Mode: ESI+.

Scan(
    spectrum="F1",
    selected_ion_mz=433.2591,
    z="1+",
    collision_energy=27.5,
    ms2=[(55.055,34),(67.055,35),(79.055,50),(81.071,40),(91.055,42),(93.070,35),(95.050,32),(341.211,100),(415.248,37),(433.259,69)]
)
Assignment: The ion is C25H37O6+. Confidence 1.00.
Fragment ions: m/z 55.055 C4H7+ | m/z 67.055 C5H7+ | m/z 79.055 C6H7+ | m/z 81.071 C6H9+ | m/z 91.055 C7H7+ | m/z 93.070 C7H9+ | m/z 95.050 C6H7O+ | m/z 341.211 C22H29O3+ (loss of C3H8O3) | m/z 415.248 C25H35O5+ (loss of H2O) | m/z 433.259 C25H37O6+ (precursor)

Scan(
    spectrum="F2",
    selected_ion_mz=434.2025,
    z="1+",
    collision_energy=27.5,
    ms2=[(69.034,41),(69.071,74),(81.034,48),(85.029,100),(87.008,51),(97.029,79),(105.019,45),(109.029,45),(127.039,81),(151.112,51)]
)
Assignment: C19H32NO10+; most likely C19H28O10 as [M+NH4]+. No structure assigned. Confidence 0.98.
Fragment ions: m/z 69.034 C4H5O+ | m/z 69.071 C5H9+ | m/z 81.034 C5H5O+ | m/z 85.029 C4H5O2+ | m/z 87.008 C3H3O3+ | m/z 97.029 C5H5O2+ | m/z 105.019 C3H5O4+ | m/z 109.029 C6H5O2+ | m/z 127.039 C6H7O3+ | m/z 151.112 C10H15O+

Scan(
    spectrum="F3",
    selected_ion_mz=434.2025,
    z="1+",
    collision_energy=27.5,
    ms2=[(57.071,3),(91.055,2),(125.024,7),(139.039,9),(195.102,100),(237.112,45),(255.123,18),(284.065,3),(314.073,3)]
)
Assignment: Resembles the [M+NH4]+ spectrum of 3-[4-methoxy-2-[(2S,3R,4S,5S,6R)-3,4,5-trihydroxy-6-(hydroxymethyl)oxan-2-yl]oxyphenyl]propanoic acid (COc1ccc(CCC(=O)O)c(OC2OC(CO)C(O)C(O)C2O)c1, m/z 376.1602); the precursor differs by +C3H6O. Likely C19H28O10, observed as [M+NH4]+. The scaffold is a hypothesis.
Fragment ions: m/z 195.102 C11H15O3+ | m/z 237.112 C13H17O4+ | m/z 255.123 C13H19O5+

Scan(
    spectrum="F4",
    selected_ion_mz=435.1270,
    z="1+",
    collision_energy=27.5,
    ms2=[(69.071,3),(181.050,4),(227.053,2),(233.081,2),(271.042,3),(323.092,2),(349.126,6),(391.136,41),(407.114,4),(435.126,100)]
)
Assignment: C19H24NaO10+; most likely C19H24O10 as [M+Na]+. No structure assigned. Confidence 0.96.
Ranked candidates for C19H24O10 [M+Na]+: C=CCc1ccc(OC2OC(COC(=O)CC(=O)O)C(O)C(O)C2O)c(OC)c1: 0.22 | other: 0.78
Fragment ions: m/z 69.071 C5H9+ | m/z 181.050 C9H9O4+ | m/z 227.053 C8H12NaO6+ | m/z 233.081 C13H13O4+ | m/z 349.126 C16H22NaO7+ (loss of C3H2O3) | m/z 391.136 C18H24NaO8+ (loss of CO2) | m/z 435.126 C19H24NaO10+ (precursor)

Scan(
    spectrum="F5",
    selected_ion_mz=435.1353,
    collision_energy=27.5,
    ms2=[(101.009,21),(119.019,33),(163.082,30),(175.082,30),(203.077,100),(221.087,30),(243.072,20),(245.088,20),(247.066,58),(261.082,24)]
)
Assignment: Not annotated.

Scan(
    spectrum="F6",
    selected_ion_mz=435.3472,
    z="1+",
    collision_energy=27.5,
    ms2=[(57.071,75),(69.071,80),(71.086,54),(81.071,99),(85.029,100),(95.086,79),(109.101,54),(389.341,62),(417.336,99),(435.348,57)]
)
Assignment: The ion is C27H47O4+. Confidence 0.99.
Fragment ions: m/z 57.071 C4H9+ | m/z 69.071 C5H9+ | m/z 71.086 C5H11+ | m/z 81.071 C6H9+ | m/z 85.029 C4H5O2+ | m/z 95.086 C7H11+ | m/z 109.101 C8H13+ | m/z 389.341 C26H45O2+ (loss of CH2O2) | m/z 417.336 C27H45O3+ (loss of H2O) | m/z 435.348 C27H47O4+ (precursor)

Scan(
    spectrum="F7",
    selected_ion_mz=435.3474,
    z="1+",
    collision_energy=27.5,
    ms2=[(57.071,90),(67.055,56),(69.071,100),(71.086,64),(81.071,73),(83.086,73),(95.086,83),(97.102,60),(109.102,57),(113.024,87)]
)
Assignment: The ion is C27H47O4+. Confidence 0.96.
Fragment ions: m/z 57.071 C4H9+ | m/z 67.055 C5H7+ | m/z 69.071 C5H9+ | m/z 71.086 C5H11+ | m/z 81.071 C6H9+ | m/z 83.086 C6H11+ | m/z 95.086 C7H11+ | m/z 97.102 C7H13+ | m/z 109.102 C8H13+ | m/z 113.024 C5H5O3+

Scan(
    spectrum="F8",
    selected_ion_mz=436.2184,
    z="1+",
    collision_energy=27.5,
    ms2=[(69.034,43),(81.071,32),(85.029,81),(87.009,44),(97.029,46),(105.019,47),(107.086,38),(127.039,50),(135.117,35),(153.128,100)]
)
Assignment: C19H34NO10+; most likely C19H30O10 as [M+NH4]+. No structure assigned. Confidence 0.98.
Ranked candidates for C19H30O10 [M+NH4]+: CC(C)C1=C(OC2OC(COC(=O)CC(=O)O)C(O)C(O)C2O)CC(C)(O)CC1: 0.08 | CC(C)C1=CC(OC2OC(COC(=O)CC(=O)O)C(O)C(O)C2O)C(C)(O)CC1: 0.07 | other: 0.85
Fragment ions: m/z 69.034 C4H5O+ | m/z 81.071 C6H9+ | m/z 85.029 C4H5O2+ | m/z 87.009 C3H3O3+ | m/z 97.029 C5H5O2+ | m/z 105.019 C3H5O4+ | m/z 107.086 C8H11+ | m/z 127.039 C6H7O3+ | m/z 135.117 C10H15+ | m/z 153.128 C10H17O+

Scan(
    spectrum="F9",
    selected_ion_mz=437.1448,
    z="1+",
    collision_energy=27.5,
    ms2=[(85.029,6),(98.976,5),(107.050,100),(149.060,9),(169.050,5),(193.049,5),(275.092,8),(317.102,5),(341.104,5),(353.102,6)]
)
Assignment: Neutral formula C21H24O10 ([M+H]+); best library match Phloridzin, SMILES O=C(CCc1ccc(O)cc1)c1c(O)cc(O)cc1OC1OC(CO)C(O)C(O)C1O. A positional isomer or stereoisomer could give the same spectrum.
Fragment ions: m/z 85.029 C4H5O2+ | m/z 107.050 C7H7O+ | m/z 149.060 C9H9O2+ | m/z 169.050 C8H9O4+ | m/z 193.049 C10H9O4+ | m/z 275.092 C15H15O5+ | m/z 317.102 C17H17O6+ | m/z 353.102 C20H17O6+ (loss of CH8O4)

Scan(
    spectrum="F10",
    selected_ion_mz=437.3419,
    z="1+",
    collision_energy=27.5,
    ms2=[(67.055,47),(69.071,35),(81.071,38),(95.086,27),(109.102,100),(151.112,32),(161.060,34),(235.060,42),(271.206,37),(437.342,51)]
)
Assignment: The ion is C30H45O2+. Confidence 0.96.
Fragment ions: m/z 67.055 C5H7+ | m/z 69.071 C5H9+ | m/z 81.071 C6H9+ | m/z 95.086 C7H11+ | m/z 109.102 C8H13+ | m/z 151.112 C10H15O+ | m/z 161.060 C10H9O2+ | m/z 271.206 C19H27O+ | m/z 437.342 C30H45O2+ (precursor)

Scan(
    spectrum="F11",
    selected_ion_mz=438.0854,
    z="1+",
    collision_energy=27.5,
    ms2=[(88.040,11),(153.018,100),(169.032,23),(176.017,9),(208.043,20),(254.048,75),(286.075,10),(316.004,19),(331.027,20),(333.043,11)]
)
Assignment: C19H20NO9S+; most likely C19H19NO9S as [M+H]+. No structure assigned. Confidence 0.95.
Fragment ions: m/z 88.040 C3H6NO2+ | m/z 153.018 C7H5O4+ | m/z 169.032 C8H9O2S+ | m/z 176.017 C9H6NOS+ | m/z 208.043 C10H10NO2S+ | m/z 254.048 C11H12NO4S+ | m/z 286.075 C12H16NO5S+ | m/z 316.004 C15H8O6S+• | m/z 331.027 C16H11O6S+ | m/z 333.043 C16H13O6S+

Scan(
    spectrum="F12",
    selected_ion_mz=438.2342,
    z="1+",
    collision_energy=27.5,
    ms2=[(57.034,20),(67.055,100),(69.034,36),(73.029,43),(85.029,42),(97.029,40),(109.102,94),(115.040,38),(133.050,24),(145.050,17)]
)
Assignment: C19H36NO10+; most likely C19H32O10 as [M+NH4]+. No structure assigned. Confidence 0.98.
Ranked candidates for C19H32O10 [M+NH4]+: C=CC(CCC=CC)OC1OC(COC2OCC(O)C(O)C2O)C(O)C(O)C1O (in silico): 0.13 | other: 0.87
Fragment ions: m/z 57.034 C3H5O+ | m/z 67.055 C5H7+ | m/z 69.034 C4H5O+ | m/z 73.029 C3H5O2+ | m/z 85.029 C4H5O2+ | m/z 97.029 C5H5O2+ | m/z 109.102 C8H13+ | m/z 115.040 C5H7O3+ | m/z 133.050 C5H9O4+ | m/z 145.050 C6H9O4+

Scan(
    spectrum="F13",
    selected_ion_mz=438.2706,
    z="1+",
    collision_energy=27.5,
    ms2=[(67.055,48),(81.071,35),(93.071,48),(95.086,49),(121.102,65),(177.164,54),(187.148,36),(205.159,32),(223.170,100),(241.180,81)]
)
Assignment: C20H40NO9+ fits the precursor and fragments; [M+NH4]+ of C20H36O9. Structure not assigned.
Fragment ions: m/z 67.055 C5H7+ | m/z 81.071 C6H9+ | m/z 93.071 C7H9+ | m/z 95.086 C7H11+ | m/z 121.102 C9H13+ | m/z 177.164 C13H21+ | m/z 187.148 C14H19+ | m/z 205.159 C14H21O+ | m/z 223.170 C14H23O2+ | m/z 241.180 C14H25O3+

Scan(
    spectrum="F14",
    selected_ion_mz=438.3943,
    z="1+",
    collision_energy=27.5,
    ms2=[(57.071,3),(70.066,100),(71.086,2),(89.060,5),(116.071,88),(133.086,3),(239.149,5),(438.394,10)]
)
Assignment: C27H52NO3+; most likely C27H51NO3 as [M+H]+. No structure assigned. Confidence 0.98.
Ranked candidates for C27H51NO3 [M+H]+: 1-docosanoylpyrrolidine-2-carboxylic acid, CCCCCCCCCCCCCCCCCCCCCC(=O)N1CCCC1C(=O)O (in silico): 0.21 | other: 0.79
Fragment ions: m/z 70.066 C4H8N+ | m/z 116.071 C5H10NO2+ | m/z 438.394 C27H52NO3+ (precursor)

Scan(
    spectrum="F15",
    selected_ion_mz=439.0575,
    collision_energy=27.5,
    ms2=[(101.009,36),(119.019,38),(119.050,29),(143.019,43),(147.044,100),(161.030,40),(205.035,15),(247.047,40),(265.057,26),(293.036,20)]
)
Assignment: Unassigned.

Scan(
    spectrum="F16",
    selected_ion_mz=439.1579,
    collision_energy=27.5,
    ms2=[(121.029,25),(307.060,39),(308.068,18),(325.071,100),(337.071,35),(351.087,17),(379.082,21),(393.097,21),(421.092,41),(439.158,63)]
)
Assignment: No confident match or formula.

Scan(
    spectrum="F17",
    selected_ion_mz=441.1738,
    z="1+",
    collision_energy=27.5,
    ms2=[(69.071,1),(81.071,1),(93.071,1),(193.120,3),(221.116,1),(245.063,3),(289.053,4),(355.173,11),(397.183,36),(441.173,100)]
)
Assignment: C19H30NaO10+; most likely C19H30O10 as [M+Na]+. No structure assigned. Confidence 0.97.
Fragment ions: m/z 193.120 C10H18NaO2+ | m/z 245.063 C8H14NaO7+ | m/z 289.053 C9H14NaO9+ | m/z 355.173 C16H28NaO7+ (loss of C3H2O3) | m/z 397.183 C18H30NaO8+ (loss of CO2) | m/z 441.173 C19H30NaO10+ (precursor)

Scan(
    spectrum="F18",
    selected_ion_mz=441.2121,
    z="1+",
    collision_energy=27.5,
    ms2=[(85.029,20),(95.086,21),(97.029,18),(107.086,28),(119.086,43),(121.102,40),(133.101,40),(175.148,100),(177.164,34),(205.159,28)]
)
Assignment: The ion is C22H33O9+. Confidence 0.97.
Fragment ions: m/z 85.029 C4H5O2+ | m/z 95.086 C7H11+ | m/z 97.029 C5H5O2+ | m/z 107.086 C8H11+ | m/z 119.086 C9H11+ | m/z 121.102 C9H13+ | m/z 133.101 C10H13+ | m/z 175.148 C13H19+ | m/z 177.164 C13H21+ | m/z 205.159 C14H21O+

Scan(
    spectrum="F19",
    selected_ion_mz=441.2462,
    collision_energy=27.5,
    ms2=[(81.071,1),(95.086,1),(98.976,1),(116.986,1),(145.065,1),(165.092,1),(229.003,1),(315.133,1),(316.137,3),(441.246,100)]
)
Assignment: No confident match or formula.

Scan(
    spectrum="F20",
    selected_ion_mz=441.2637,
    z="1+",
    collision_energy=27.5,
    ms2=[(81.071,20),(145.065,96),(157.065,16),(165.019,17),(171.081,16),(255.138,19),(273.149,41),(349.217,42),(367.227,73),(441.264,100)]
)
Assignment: The ion is C27H37O5+. Confidence 0.93.
Fragment ions: m/z 81.071 C6H9+ | m/z 145.065 C10H9O+ | m/z 157.065 C11H9O+ | m/z 165.019 C8H5O4+ | m/z 171.081 C12H11O+ | m/z 255.138 C17H19O2+ | m/z 273.149 C17H21O3+ | m/z 349.217 C24H29O2+ (loss of C3H8O3) | m/z 367.227 C24H31O3+ (loss of C3H6O2) | m/z 441.264 C27H37O5+ (precursor)

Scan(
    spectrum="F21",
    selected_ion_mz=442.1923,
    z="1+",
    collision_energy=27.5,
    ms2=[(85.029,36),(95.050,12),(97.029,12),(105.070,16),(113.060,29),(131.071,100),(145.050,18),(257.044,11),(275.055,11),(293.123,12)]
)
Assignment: C17H32NO12+; most likely C17H28O12 as [M+NH4]+. No structure assigned. Confidence 0.99.
Fragment ions: m/z 85.029 C4H5O2+ | m/z 95.050 C6H7O+ | m/z 97.029 C5H5O2+ | m/z 105.070 C8H9+ | m/z 113.060 C6H9O2+ | m/z 131.071 C6H11O3+ | m/z 145.050 C6H9O4+ | m/z 293.123 C12H21O8+

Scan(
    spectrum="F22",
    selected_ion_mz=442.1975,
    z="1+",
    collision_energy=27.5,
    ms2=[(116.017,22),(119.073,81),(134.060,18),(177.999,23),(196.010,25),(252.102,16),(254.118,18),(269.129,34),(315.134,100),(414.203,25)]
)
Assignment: C23H28N3O6+; most likely C23H27N3O6 as [M+H]+. No structure assigned. Confidence 0.93.
Ranked candidates for C23H27N3O6 [M+H]+: CC(C)C1NC(=O)C(N)Cc2ccc(O)c(c2)Oc2ccc(cc2)CC(C(=O)O)NC1=O (in silico): 0.17 | other: 0.83
Fragment ions: m/z 119.073 C8H9N+• | m/z 134.060 C8H8NO+ | m/z 252.102 C16H14NO2+ | m/z 254.118 C16H16NO2+ | m/z 269.129 C16H17N2O2+ | m/z 315.134 C17H19N2O4+ | m/z 414.203 C22H28N3O5+ (loss of CO)

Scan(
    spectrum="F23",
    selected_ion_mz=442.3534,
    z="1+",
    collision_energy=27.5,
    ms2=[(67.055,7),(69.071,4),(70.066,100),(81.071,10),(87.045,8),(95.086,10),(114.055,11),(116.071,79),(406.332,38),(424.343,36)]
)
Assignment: C25H48NO5+; most likely C25H47NO5 as [M+H]+. No structure assigned. Confidence 0.97.
Ranked candidates for C25H47NO5 [M+H]+: CCCCCCCCCCCCCCCC(O)CC(O)CC(=O)N1CCCC1C(=O)O (in silico): 0.09 | CCCCCCCCCCCC(O)CCCCCC(O)CC(=O)N1CCCC1C(=O)O (in silico): 0.06 | CCCCCCCCCCCCC(O)CCCCC(O)CC(=O)N1CCCC1C(=O)O (in silico): 0.03 | other: 0.82
Fragment ions: m/z 67.055 C5H7+ | m/z 70.066 C4H8N+ | m/z 81.071 C6H9+ | m/z 87.045 C4H7O2+ | m/z 95.086 C7H11+ | m/z 114.055 C5H8NO2+ | m/z 116.071 C5H10NO2+ | m/z 406.332 C25H44NO3+ (loss of 2 H2O) | m/z 424.343 C25H46NO4+ (loss of H2O)

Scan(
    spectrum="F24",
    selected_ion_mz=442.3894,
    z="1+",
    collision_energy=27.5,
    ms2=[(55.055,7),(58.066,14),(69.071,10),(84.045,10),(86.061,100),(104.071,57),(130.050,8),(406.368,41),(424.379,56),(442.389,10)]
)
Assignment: C26H52NO4+; most likely C26H51NO4 as [M+H]+. No structure assigned. Confidence 0.95.
Fragment ions: m/z 55.055 C4H7+ | m/z 58.066 C3H8N+ | m/z 69.071 C5H9+ | m/z 84.045 C4H6NO+ | m/z 86.061 C4H8NO+ | m/z 104.071 C4H10NO2+ | m/z 130.050 C5H8NO3+ | m/z 406.368 C26H48NO2+ (loss of 2 H2O) | m/z 424.379 C26H50NO3+ (loss of H2O) | m/z 442.389 C26H52NO4+ (precursor)

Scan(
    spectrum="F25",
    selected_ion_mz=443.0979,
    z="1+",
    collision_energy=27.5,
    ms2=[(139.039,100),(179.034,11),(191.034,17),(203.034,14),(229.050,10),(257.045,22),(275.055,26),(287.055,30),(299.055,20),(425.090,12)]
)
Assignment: The ion is C22H19O10+. Confidence 1.00.
Fragment ions: m/z 139.039 C7H7O3+ | m/z 179.034 C9H7O4+ | m/z 191.034 C10H7O4+ | m/z 203.034 C11H7O4+ | m/z 229.050 C13H9O4+ | m/z 257.045 C14H9O5+ | m/z 275.055 C14H11O6+ | m/z 287.055 C15H11O6+ | m/z 299.055 C16H11O6+

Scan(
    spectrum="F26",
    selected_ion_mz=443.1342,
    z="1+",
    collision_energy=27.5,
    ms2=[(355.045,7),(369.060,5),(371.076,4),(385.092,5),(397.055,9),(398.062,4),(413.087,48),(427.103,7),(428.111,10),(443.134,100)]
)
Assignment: Tentative composition C23H23O9+. Confidence 0.61.
Fragment ions: m/z 355.045 C18H11O8+ (loss of C5H12O) | m/z 369.060 C19H13O8+ (loss of C4H10O) | m/z 371.076 C19H15O8+ (loss of C4H8O) | m/z 385.092 C20H17O8+ (loss of C3H6O) | m/z 413.087 C21H17O9+ (loss of C2H6) | m/z 427.103 C22H19O9+ (loss of CH4) | m/z 428.111 C22H20O9+• | m/z 443.134 C23H23O9+ (precursor)

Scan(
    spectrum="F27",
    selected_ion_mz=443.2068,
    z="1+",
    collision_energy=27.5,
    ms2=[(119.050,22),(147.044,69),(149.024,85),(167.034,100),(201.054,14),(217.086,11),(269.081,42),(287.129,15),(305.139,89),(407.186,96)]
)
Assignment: C25H31O7+; most likely C25H30O7 as [M+H]+. No structure assigned. Confidence 0.97.
Fragment ions: m/z 119.050 C8H7O+ | m/z 147.044 C9H7O2+ | m/z 149.024 C8H5O3+ | m/z 167.034 C8H7O4+ | m/z 201.054 C12H9O3+ | m/z 217.086 C13H13O3+ | m/z 269.081 C16H13O4+ | m/z 287.129 C17H19O4+ | m/z 305.139 C17H21O5+ | m/z 407.186 C25H27O5+ (loss of 2 H2O)

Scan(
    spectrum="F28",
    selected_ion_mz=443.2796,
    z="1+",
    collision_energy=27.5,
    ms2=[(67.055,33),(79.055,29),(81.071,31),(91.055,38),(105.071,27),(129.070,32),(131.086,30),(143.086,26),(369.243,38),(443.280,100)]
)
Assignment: The ion is C27H39O5+. Confidence 1.00.
Fragment ions: m/z 67.055 C5H7+ | m/z 79.055 C6H7+ | m/z 81.071 C6H9+ | m/z 91.055 C7H7+ | m/z 105.071 C8H9+ | m/z 129.070 C10H9+ | m/z 131.086 C10H11+ | m/z 143.086 C11H11+ | m/z 369.243 C24H33O3+ (loss of C3H6O2) | m/z 443.280 C27H39O5+ (precursor)

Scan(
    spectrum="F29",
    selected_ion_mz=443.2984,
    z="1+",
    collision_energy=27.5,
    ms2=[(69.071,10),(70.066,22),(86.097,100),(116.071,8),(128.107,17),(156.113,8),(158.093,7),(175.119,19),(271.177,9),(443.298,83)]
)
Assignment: C20H39N6O5+; most likely C20H38N6O5 as [M+H]+. No structure assigned. Confidence 0.99.
Ranked candidates for C20H38N6O5 [M+H]+: Leupeptin acid, CC(=O)NC(CC(C)C)C(=O)NC(CC(C)C)C(=O)NC(CCCN=C(N)N)C(=O)O: 0.30 | other: 0.70
Fragment ions: m/z 69.071 C5H9+ | m/z 70.066 C4H8N+ | m/z 86.097 C5H12N+ | m/z 116.071 C5H10NO2+ | m/z 128.107 C7H14NO+ | m/z 156.113 C7H14N3O+ | m/z 158.093 C6H12N3O2+ | m/z 175.119 C6H15N4O2+ | m/z 271.177 C12H23N4O3+ | m/z 443.298 C20H39N6O5+ (precursor)

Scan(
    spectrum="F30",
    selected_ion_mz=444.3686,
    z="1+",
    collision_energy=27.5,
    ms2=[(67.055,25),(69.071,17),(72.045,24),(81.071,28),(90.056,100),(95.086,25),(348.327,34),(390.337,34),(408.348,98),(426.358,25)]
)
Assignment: C25H50NO5+; most likely C25H49NO5 as [M+H]+. No structure assigned. Confidence 0.99.
Ranked candidates for C25H49NO5 [M+H]+: CCCCCCCCCCCCCCCCCC(O)CC(O)CC(=O)NCCC(=O)O (in silico): 0.12 | other: 0.88
Fragment ions: m/z 67.055 C5H7+ | m/z 69.071 C5H9+ | m/z 72.045 C3H6NO+ | m/z 81.071 C6H9+ | m/z 90.056 C3H8NO2+ | m/z 95.086 C7H11+ | m/z 348.327 C23H42NO+ (loss of C2H8O4) | m/z 390.337 C25H44NO2+ (loss of 3 H2O) | m/z 408.348 C25H46NO3+ (loss of 2 H2O) | m/z 426.358 C25H48NO4+ (loss of H2O)

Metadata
Organism listed for the study: Rhynchosia volubilis
Acquired on: Q Exactive
Project: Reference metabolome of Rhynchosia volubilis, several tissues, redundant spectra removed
